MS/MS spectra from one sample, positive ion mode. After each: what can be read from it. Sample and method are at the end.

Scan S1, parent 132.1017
58.0655 <74> <C3H8N+ (loss of C3H6O2)> | 59.0733 <60>
60.0560 <60> | 72.0446 <44> <C3H6NO+ (loss of C3H8O)>
72.0810 <150> <C4H10N+ (loss of C2H4O2)> | 85.0842 <17>
86.0964 <131> <C5H12N+ (loss of CH2O2)> | 114.0913 <19> <C6H12NO+ (loss of H2O)>
114.1025 <36> | 132.1018 <999> <C6H14NO2+ (precursor)>
C6H14NO2+; most likely C6H13NO2 as [M+H]+. No structure assigned. (p = 0.80). Retention time: 0.3 min.

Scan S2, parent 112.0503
69.0450 <40> <C3H5N2+ (loss of HNCO)> | 70.0290 <95> <C3H4NO+ (loss of CH2N2)>
70.0654 <18> | 88.9902 <11>
94.0399 <13> <C4H4N3+ (loss of H2O)> | 95.0239 <120> <C4H3N2O+ (loss of NH3)>
96.0079 <60> | 102.0219 <18>
107.0007 <30> | 112.0504 <999> <C4H6N3O+ (precursor)>
C4H6N3O+; most likely C4H5N3O as [M+H]+. No structure assigned. (p = 0.99). Retention time: 0.3 min.
Structure candidates for C4H5N3O [M+H]+, most likely first: Cytosine, N=c1ccnc(O)[nH]1, p=38%; Isocytosine, Nc1nc(=O)cc[nH]1, p=13%; 1,3-dihydro-1,3,5-triazepin-2-one, O=C1NC=CN=CN1, p=5%; other, p=44%

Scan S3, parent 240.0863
55.0547 <196> <C4H7+ (loss of C7H7NO5)> | 87.0442 <112> <C4H7O2+ (loss of C7H7NO3)>
101.0596 <292> <C5H9O2+ (loss of C6H5NO3)> | 140.0340 <999> <C6H6NO3+ (loss of C5H8O2)>
150.0551 <77> <C8H8NO2+ (loss of C3H6O3)> | 152.0703 <104> <C8H10NO2+ (loss of C3H4O3)>
182.0399 <130> | 194.0811 <234> <C10H12NO3+ (loss of CH2O2)>
222.0754 <96> <C11H12NO4+ (loss of H2O)> | 240.0858 <478> <C11H14NO5+ (precursor)>
C11H14NO5+; most likely C11H13NO5 as [M+H]+. No structure assigned. (p = 0.88). Retention time: 0.4 min.

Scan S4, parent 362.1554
90.0548 <221> <C3H8NO2+> | 112.0756 <346> <C6H10NO+>
138.0549 <845> <C7H8NO2+> | 154.0863 <235> <C8H12NO2+>
156.0653 <999> <C7H10NO3+> | 213.0870 <454> <C9H13N2O4+ (loss of C5H11NO4)>
231.0975 <472> <C9H15N2O5+ (loss of C5H9NO3)> | 269.1126 <445> <C12H17N2O5+ (loss of C2H7NO3)>
287.1234 <523> <C12H19N2O6+ (loss of C2H5NO2)> | 344.1447 <862> <C14H22N3O7+ (loss of H2O)>
C14H24N3O8+; most likely C14H23N3O8 as [M+H]+. No structure assigned. (p = 0.97). Retention time: 0.4 min.

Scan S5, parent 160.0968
70.0654 <116> <C4H8N+ (loss of C3H6O3)> | 86.0601 <124> <C4H8NO+ (loss of C3H6O2)>
96.0809 <108> <C6H10N+ (loss of CH2O2 + H2O)> | 98.0599 <639> <C5H8NO+ (loss of C2H6O2)>
101.0598 <192> <C5H9O2+ (loss of C2H5NO)> | 113.9635 <181>
114.0910 <86> <C6H12NO+ (loss of CH2O2)> | 124.0755 <112> <C7H10NO+ (loss of 2 H2O)>
142.0862 <999> <C7H12NO2+ (loss of H2O)> | 160.0968 <444> <C7H14NO3+ (precursor)>
Ion formula C7H14NO3+; adduct and structure open. Likely class: Pyrrolidines. (p = 1.00). Retention time: 0.4 min.

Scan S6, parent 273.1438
68.0497 <180> <C4H6N+> | 70.0653 <141> <C4H8N+>
100.0758 <149> <C5H10NO+ (loss of C7H11NO4)> | 101.0599 <128> <C5H9O2+ (loss of C7H12N2O3)>
128.0705 <676> <C6H10NO2+ (loss of C6H11NO3)> | 156.0653 <978> <C7H10NO3+ (loss of C5H11NO2)>
173.0923 <397> <C7H13N2O3+ (loss of C5H8O2)> | 195.0768 <292> <C9H11N2O3+ (loss of C3H10O2)>
255.0975 <184> | 273.1445 <999> <C12H21N2O5+ (precursor)>
Best ion formula, uncertain: C12H21N2O5+. (p = 0.83). Retention time: 0.5 min.

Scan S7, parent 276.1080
84.0445 <138> <C4H6NO+ (loss of C7H12O6)> | 101.0595 <163> <C5H9O2+ (loss of C6H9NO5)>
112.0756 <183> <C6H10NO+ (loss of C5H8O6)> | 126.0548 <221> <C6H8NO2+ (loss of C5H10O5)>
130.0860 <249> <C6H12NO2+ (loss of C5H6O5)> | 138.0548 <999> <C7H8NO2+ (loss of C4H10O5)>
140.0703 <171> <C7H10NO2+ (loss of C4H8O5)> | 144.0652 <220> <C6H10NO3+ (loss of C5H8O4)>
168.0650 <117> <C8H10NO3+ (loss of C3H8O4)> | 258.1332 <174>
Ion formula C11H18NO7+; adduct and structure open. (p = 0.92). Retention time: 0.5 min.
Structure candidates, most likely first: CC(O)=NC1C2OCC(O2)C(O)C1OC(C)C(=O)O as [M+H]+, p=21%; N-Acetylmuramic Acid, CC(=O)NC1C(O)OC(CO)C(O)C1OC(C)C(=O)O as [M+H-H2O]+, p=20%; C=CC(=O)N(C(C)=O)C1C(O)OC(CO)C(O)C1O as [M+H]+, p=16%; other, p=43%

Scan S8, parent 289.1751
55.0547 <42> <C4H7+> | 98.0966 <94> <C6H12N+ (loss of C7H13NO5)>
100.0757 <95> <C5H10NO+ (loss of C8H15NO4)> | 101.0598 <145> <C5H9O2+ (loss of C8H16N2O3)>
126.0913 <493> <C7H12NO+ (loss of C6H13NO4)> | 142.0860 <83> <C7H12NO2+ (loss of C6H13NO3)>
144.1019 <999> <C7H14NO2+ (loss of C6H11NO3)> | 145.1058 <50>
154.0861 <412> <C8H12NO2+ (loss of C5H13NO3)> | 289.1766 <329> <C13H25N2O5+ (precursor)>
C13H25N2O5+; most likely C13H24N2O5 as [M+H]+. No structure assigned. Likely class: Carboxylic acids and derivatives. (p = 0.93). Retention time: 0.5 min.

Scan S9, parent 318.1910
81.0338 <99> <C5H5O+> | 84.0811 <102> <C5H10N+>
86.0965 <196> <C5H12N+> | 112.0755 <96> <C6H10NO+>
156.1020 <126> <C8H14NO2+ (loss of C7H14O4)> | 174.1125 <294> <C8H16NO3+ (loss of C7H12O3)>
184.0971 <140> <C9H14NO3+ (loss of C6H14O3)> | 300.1803 <230> <C15H26NO5+ (loss of H2O)>
301.1173 <103> | 318.1913 <999> <C15H28NO6+ (precursor)>
Best ion formula, uncertain: C15H28NO6+. (p = 0.70). Retention time: 0.5 min.

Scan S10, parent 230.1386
70.0655 <528> <C4H8N+ (loss of C7H12O4)> | 84.0809 <209> <C5H10N+ (loss of C6H10O4)>
86.0966 <999> <C5H12N+ (loss of C6H8O4)> | 114.0912 <77> <C6H12NO+ (loss of C5H8O3)>
116.0707 <271> <C5H10NO2+ (loss of C6H10O2)> | 144.1017 <175> <C7H14NO2+ (loss of C4H6O2)>
184.1320 <91> | 185.0709 <129>
212.1411 <91> | 230.1366 <120> <C11H20NO4+ (precursor)>
C11H20NO4+; most likely C11H19NO4 as [M+H]+. No structure assigned. (p = 0.73). Retention time: 0.6 min.

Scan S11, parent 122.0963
72.9374 <76> | 78.9972 <56>
95.0491 <48> | 97.0076 <259>
99.0031 <62> | 104.0085 <36>
105.0698 <999> <C8H9+ (loss of NH3)> | 106.0731 <46>
122.0963 <82> <C8H12N+ (precursor)>
Ion formula C8H12N+; adduct and structure open. (p = 1.00). Retention time: 0.6 min.

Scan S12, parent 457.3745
86.0965 <244> <C5H12N+> | 114.0915 <244> <C6H12NO+>
140.1433 <72> <C9H18N+> | 170.9895 <47>
199.1798 <219> <C11H23N2O+> | 251.7639 <48>
380.3269 <56> <C22H42N3O2+ (loss of C2H7NO2)> | 439.3639 <447> <C24H47N4O3+ (loss of H2O)>
440.3665 <58> | 457.3741 <999> <C24H49N4O4+ (precursor)>
C24H49N4O4+ fits the precursor and fragments; [M+H]+ of C24H48N4O4. Structure not assigned. Retention time: 2.8 min.

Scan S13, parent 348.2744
60.0448 <104> <C2H6NO+> | 95.0854 <78> <C7H11+>
238.2158 <74> <C15H28NO+ (loss of C3H10O4)> | 253.0866 <68>
277.0856 <71> | 294.2423 <71> <C18H32NO2+ (loss of 3 H2O)>
295.0979 <172> | 312.2527 <171> <C18H34NO3+ (loss of 2 H2O)>
330.2632 <232> <C18H36NO4+ (loss of H2O)> | 348.2746 <999> <C18H38NO5+ (precursor)>
C18H38NO5+; most likely C18H37NO5 as [M+H]+. No structure assigned. (p = 0.97). Retention time: 3.2 min.
Structure candidates for C18H37NO5 [M+H]+, most likely first: OCCCCCCCCCCCCC(O)C1NC(CO)C(O)C1O, p=18%; Broussonetine M, OCCCC(O)CCCCCCCCCC1NC(CO)C(O)C1O, p=13%; OCCCCC(O)CCCCCCCCC1NC(CO)C(O)C1O, p=8%; other, p=61%

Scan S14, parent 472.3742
69.0703 <32> <C5H9+> | 72.0808 <70> <C4H10N+>
86.0966 <237> <C5H12N+> | 114.0913 <282> <C6H12NO+>
140.1432 <95> <C9H18N+> | 199.1803 <167> <C11H23N2O+>
297.8322 <34> | 395.3261 <51> <C23H43N2O3+ (loss of C2H7NO2)>
454.3645 <289> <C25H48N3O4+ (loss of H2O)> | 472.3743 <999> <C25H50N3O5+ (precursor)>
Ion C25H50N3O5+; neutral C25H49N3O5, RDBE 3; structure open. Retention time: 3.3 min.

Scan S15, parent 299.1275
107.0491 <506> <C7H7O+ (loss of C11H12O3)> | 121.0648 <245> <C8H9O+ (loss of C10H10O3)>
133.0643 <259> <C9H9O+ (loss of C9H10O3)> | 137.0955 <273> <C9H13O+ (loss of C9H6O3)>
147.0439 <783> <C9H7O2+ (loss of C9H12O2)> | 156.0144 <305>
253.0862 <768> <C16H13O3+ (loss of C2H6O)> | 263.1059 <514> <C18H15O2+ (loss of 2 H2O)>
270.1104 <379> | 281.1173 <999> <C18H17O3+ (loss of H2O)>
C18H19O4+; most likely C18H18O4 as [M+H]+. No structure assigned. (p = 0.98). Retention time: 3.4 min.
Structure candidates for C18H18O4 [M+H]+, most likely first: Enterolactone, O=C1OCC(Cc2cccc(O)c2)C1Cc1cccc(O)c1, p=22%; other, p=78%

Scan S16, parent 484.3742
72.0811 <93> <C4H10N+> | 86.0965 <604> <C5H12N+>
114.0913 <558> <C6H12NO+> | 140.1430 <133> <C9H18N+>
199.1804 <458> <C11H23N2O+> | 216.2071 <521> <C11H26N3O+>
336.2525 <63> <C20H34NO3+ (loss of C6H16N2O2)> | 407.3270 <83> <C24H43N2O3+ (loss of C2H7NO2)>
466.3630 <291> <C26H48N3O4+ (loss of H2O)> | 484.3737 <999> <C26H50N3O5+ (precursor)>
Best ion formula, uncertain: C26H50N3O5+. (p = 0.51). Retention time: 3.6 min.

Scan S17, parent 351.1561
84.0809 <190> <C5H10N+> | 128.1069 <51> <C7H14NO+>
184.1696 <999> <C11H22NO+ (loss of C7H5NS2)> | 185.1731 <59>
194.0093 <156> <C9H8NS2+ (loss of C9H19NO)> | 251.0668 <36>
351.1558 <270> <C18H27N2OS2+ (precursor)>
C18H27N2OS2+; most likely C18H26N2OS2 as [M+H]+. No structure assigned. (p = 0.92). Retention time: 3.8 min.
Structure candidates for C18H26N2OS2 [M+H]+, most likely first: CC1(C)CC(O)CC(C)(C)N1CCSc1nc2ccccc2s1 (in silico), p=21%; other, p=79%

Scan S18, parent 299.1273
107.0490 <999> <C7H7O+ (loss of C11H12O3)> | 108.0526 <35>
133.0647 <238> <C9H9O+ (loss of C9H10O3)> | 147.0801 <64> <C10H11O+ (loss of C8H8O3)>
149.0595 <38> | 175.0755 <32>
193.0852 <106> <C11H13O3+ (loss of C7H6O)>
C18H19O4+; most likely C18H18O4 as [M+H]+. No structure assigned. (p = 0.98). Retention time: 4.1 min.
Structure candidates for C18H18O4 [M+H]+, most likely first: Enterolactone, O=C1OCC(Cc2cccc(O)c2)C1Cc1cccc(O)c1, p=30%; 3,4-bis[(4-hydroxyphenyl)methyl]oxolan-2-one, O=C1OCC(Cc2ccc(O)cc2)C1Cc1ccc(O)cc1, p=10%; 4,5-bis[(3-hydroxyphenyl)methyl]oxolan-3-one, O=C1COC(Cc2cccc(O)c2)C1Cc1cccc(O)c1, p=4%; other, p=56%

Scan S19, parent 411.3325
72.0810 <114> <C4H10N+> | 114.1026 <129> <C5H12N3+>
115.0863 <43> <C5H11N2O+> | 189.1635 <50> <C14H21+>
235.1689 <31> <C15H23O2+ (loss of C7H20N4O)> | 305.2588 <31> <C19H33N2O+ (loss of C3H10N2O2)>
306.2405 <44> <C17H30N4O+•> | 324.2528 <156> <C19H34NO3+ (loss of C3H9N3)>
348.2643 <61> <C20H34N3O2+ (loss of C2H9NO)> | 411.3328 <999> <C22H43N4O3+ (precursor)>
C22H43N4O3+; most likely C22H42N4O3 as [M+H]+. No structure assigned. (p = 0.72). Retention time: 4.2 min.

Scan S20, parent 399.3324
72.0809 <78> <C4H10N+> | 114.1024 <58> <C5H12N3+>
115.0863 <53> <C5H11N2O+> | 143.1174 <34> <C7H15N2O+>
240.1956 <32> <C14H26NO2+ (loss of C7H17N3O)> | 294.2414 <29> <C16H30N4O+•>
312.2531 <158> <C18H34NO3+ (loss of C3H9N3)> | 336.2650 <114> <C19H34N3O2+ (loss of C2H9NO)>
382.3062 <30> <C21H40N3O3+ (loss of NH3)> | 399.3322 <999> <C21H43N4O3+ (precursor)>
C21H43N4O3+; most likely C21H42N4O3 as [M+H]+. No structure assigned. (p = 0.88). Retention time: 4.2 min.

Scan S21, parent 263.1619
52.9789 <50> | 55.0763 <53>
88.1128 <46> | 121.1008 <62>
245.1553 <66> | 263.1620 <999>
No confident match or formula. Retention time: 4.3 min.

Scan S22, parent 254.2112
69.0702 <154> <C5H9+ (loss of C10H19NO2)> | 81.0699 <113> <C6H9+ (loss of C9H19NO2)>
83.0856 <95> <C6H11+ (loss of C9H17NO2)> | 95.0856 <174> <C7H11+ (loss of C8H17NO2)>
105.0699 <999> <C8H9+ (loss of C7H19NO2)> | 109.1012 <124> <C8H13+ (loss of C7H15NO2)>
122.0964 <602> <C8H12N+ (loss of C7H16O2)> | 135.1165 <99> <C10H15+ (loss of C5H13NO2)>
208.2062 <179> <C14H26N+ (loss of CH2O2)> | 254.2112 <437> <C15H28NO2+ (precursor)>
Ion formula C15H28NO2+; adduct and structure open. (p = 1.00). Retention time: 5.0 min.

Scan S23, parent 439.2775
123.0416 <67> <C5H8NaO2+> | 124.0448 <33>
128.0316 <241> <C3H7NNaO3+> | 352.2452 <151> <C18H35NNaO4+ (loss of C3H5NO2)>
421.1162 <39> | 421.2649 <52>
439.2780 <999> <C21H40N2NaO6+ (precursor)>
C21H40N2NaO6+; most likely C21H40N2O6 as [M+Na]+. No structure assigned. (p = 0.95). Retention time: 6.0 min.
Structure candidates for C21H40N2O6 [M+Na]+, most likely first: CCCCCCCCCCCCCC(O)CC(=O)NCC(=O)NC(CO)C(=O)O (in silico), p=7%; CC(C)CCCCCCCCCCC(O)CC(=O)NCC(=O)NC(CO)C(=O)O (in silico), p=5%; other, p=88%

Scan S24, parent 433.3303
85.0645 <70> <C5H9O+> | 113.0592 <71> <C6H9O2+>
121.1004 <92> <C9H13+> | 147.1162 <117> <C11H15+>
161.1318 <84> <C12H17+> | 205.1163 <77>
255.2103 <810> <C19H27+ (loss of C8H18O4)> | 273.2217 <999> <C19H29O+ (loss of C8H16O3)>
415.3215 <173> <C27H43O3+ (loss of H2O)> | 433.3349 <124> <C27H45O4+ (precursor)>
Ion formula C27H45O4+; adduct and structure open. (p = 1.00). Retention time: 6.8 min.

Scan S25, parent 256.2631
57.0703 <51> <C4H9+ (loss of C12H25NO)> | 88.0757 <135> <C4H10NO+ (loss of C12H24)>
102.0910 <72> <C5H12NO+ (loss of C11H22)> | 137.0956 <35>
140.0686 <34> | 256.2634 <999> <C16H34NO+ (precursor)>
C16H34NO+; most likely C16H33NO as [M+H]+. No structure assigned. (p = 0.92). Retention time: 7.5 min.
Structure candidates for C16H33NO [M+H]+, most likely first: 4-Dodecylmorpholine, CCCCCCCCCCCCN1CCOCC1, p=30%; Palmitamide, CCCCCCCCCCCCCCCC(N)=O, p=12%; other, p=58%

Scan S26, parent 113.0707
59.0608 <22> <C2H7N2+ (loss of C3H2O)> | 60.0447 <25> <C2H6NO+ (loss of C3H3N)>
69.0450 <473> <C3H5N2+ (loss of C2H4O)> | 70.0654 <23> <C4H8N+ (loss of HNCO)>
71.0494 <26> | 72.0810 <63>
72.9372 <65> | 83.0604 <306> <C4H7N2+ (loss of CH2O)>
90.9476 <22> | 113.0708 <999> <C5H9N2O+ (precursor)>
C5H9N2O+; most likely C5H8N2O as [M+H]+. No structure assigned. (p = 0.89). Retention time: 11.8 min.
Structure candidates for C5H8N2O [M+H]+, most likely first: OCCn1ccnc1, p=17%; other, p=83%

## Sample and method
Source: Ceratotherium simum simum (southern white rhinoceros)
Mass spectrometer: Q Exactive
Preparation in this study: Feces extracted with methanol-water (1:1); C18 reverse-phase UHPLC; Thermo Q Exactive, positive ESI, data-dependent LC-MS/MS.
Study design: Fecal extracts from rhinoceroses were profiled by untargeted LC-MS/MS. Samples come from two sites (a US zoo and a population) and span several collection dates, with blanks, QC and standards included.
This injection: extract: methanol-water (1:1); health: healthy; latitude and longitude as deposited: 32.88 N, 117.23 W; sex: female; setting: zoo; method: C18 reverse phase, positive ESI, Q Exactive; material: feces
Dataset: SD Zoo - Rhino fecal samples 2019
